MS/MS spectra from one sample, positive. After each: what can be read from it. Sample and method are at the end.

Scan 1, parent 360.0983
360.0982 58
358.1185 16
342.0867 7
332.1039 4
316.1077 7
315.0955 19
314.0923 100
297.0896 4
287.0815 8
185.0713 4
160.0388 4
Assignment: Ion C20H14N3O4+, likely [M+H]+ of C20H13N3O4; structure open. It comes off at 5.4 min.
Ranked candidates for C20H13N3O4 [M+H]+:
  O=C(O)c1c(-c2c[nH]c3cc(O)ccc23)ncc2[nH]c3ccc(O)cc3c12 23%
  hyrtimomine B, O=C(O)C1Cc2c[nH]c3ccc4oc5nc6ccc(O)cc6c-5c(c4c23)N1 21%
  O=C1N=c2ccc(O)cc2=C1c1cc(-c2c[nH]c3ccc(O)cc23)[nH]c1O 7%
  something else 49%
Peak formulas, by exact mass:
  160.0388 C9H6NO2+
  185.0713 C11H9N2O+ loss of C9H5NO3
  287.0815 C18H11N2O2+ loss of C2H3NO2
  314.0923 C19H12N3O2+ loss of CH2O2
  316.1077 C19H14N3O2+ loss of CO2
  332.1039 C19H14N3O3+ loss of CO
  342.0867 C20H12N3O3+ loss of H2O
  360.0982 C20H14N3O4+ (precursor)

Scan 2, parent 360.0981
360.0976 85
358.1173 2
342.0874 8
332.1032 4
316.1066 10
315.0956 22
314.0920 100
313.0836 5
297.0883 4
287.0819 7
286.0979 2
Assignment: Ion C20H14N3O4+, likely [M+H]+ of C20H13N3O4; structure open. It comes off at 5.3 min.
Ranked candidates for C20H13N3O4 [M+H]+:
  O=C(O)c1c(-c2c[nH]c3cc(O)ccc23)ncc2[nH]c3ccc(O)cc3c12 23%
  hyrtimomine B, O=C(O)C1Cc2c[nH]c3ccc4oc5nc6ccc(O)cc6c-5c(c4c23)N1 21%
  O=C1N=c2ccc(O)cc2=C1c1cc(-c2c[nH]c3ccc(O)cc23)[nH]c1O 7%
  something else 49%
Peak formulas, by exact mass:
  287.0819 C18H11N2O2+ loss of C2H3NO2
  314.0920 C19H12N3O2+ loss of CH2O2
  316.1066 C19H14N3O2+ loss of CO2
  342.0874 C20H12N3O3+ loss of H2O
  360.0976 C20H14N3O4+ (precursor)

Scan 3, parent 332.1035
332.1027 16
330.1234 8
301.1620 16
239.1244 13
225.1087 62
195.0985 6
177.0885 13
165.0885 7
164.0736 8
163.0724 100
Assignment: No confident match or formula. It comes off at 5.4 min.

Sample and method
Source: Hyrtios (sponge)
Extract: dichloromethane-methanol (1:1)
Material: frozen sponge tissue
Setting: Solomon Islands
Method: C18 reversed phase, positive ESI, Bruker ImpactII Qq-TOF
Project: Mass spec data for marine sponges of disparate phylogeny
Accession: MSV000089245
